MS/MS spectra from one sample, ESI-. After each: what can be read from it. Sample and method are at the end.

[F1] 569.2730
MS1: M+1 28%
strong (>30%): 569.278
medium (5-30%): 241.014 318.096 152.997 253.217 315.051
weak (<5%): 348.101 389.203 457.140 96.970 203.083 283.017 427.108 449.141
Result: Fragments are those of a lysophosphatidylinositol. Mass fits LPI 16:1, C25H47O12P, as [M-H]-. tR 4.1 min.
Assigned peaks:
- m/z 96.970 H2O4P-
- m/z 152.997 C3H6O5P-
- m/z 203.083 C9H16O3P-
- m/z 253.217 C16H29O2-
- m/z 283.017 C15H8O4P-
- m/z 315.051 C9H16O10P-
- m/z 569.278 C25H46O12P- precursor

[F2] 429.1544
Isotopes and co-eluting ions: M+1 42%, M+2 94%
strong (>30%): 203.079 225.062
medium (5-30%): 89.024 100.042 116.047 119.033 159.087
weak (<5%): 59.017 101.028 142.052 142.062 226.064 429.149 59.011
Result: Level 3: C11H12N2O2 | [2M+Na-2H]- | Tryptophan or isomer | NC(Cc1c[nH]c2ccccc12)C(=O)O. Class: Organoheterocyclic compounds > Indoles and derivatives. tR 4.1 min.

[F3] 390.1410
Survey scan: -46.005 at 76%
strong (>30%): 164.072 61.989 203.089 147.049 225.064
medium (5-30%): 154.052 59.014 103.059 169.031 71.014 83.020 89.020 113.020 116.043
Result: The ion is C16H24NO10-. Another ion of the same compound would help confirm this. (p = 0.95). tR 4.1 min.
Assigned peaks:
- m/z 59.014 C2H3O2-
- m/z 71.014 C3H3O2-
- m/z 154.052 C7H8NO3-
- m/z 164.072 C9H10NO2-

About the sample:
Source: Homo sapiens
Instrument: ABI Sciex 6600 TripleTOF
Strain: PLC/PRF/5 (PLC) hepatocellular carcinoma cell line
Material: Cultured cells
Genotype: circLARP2 knockout
Run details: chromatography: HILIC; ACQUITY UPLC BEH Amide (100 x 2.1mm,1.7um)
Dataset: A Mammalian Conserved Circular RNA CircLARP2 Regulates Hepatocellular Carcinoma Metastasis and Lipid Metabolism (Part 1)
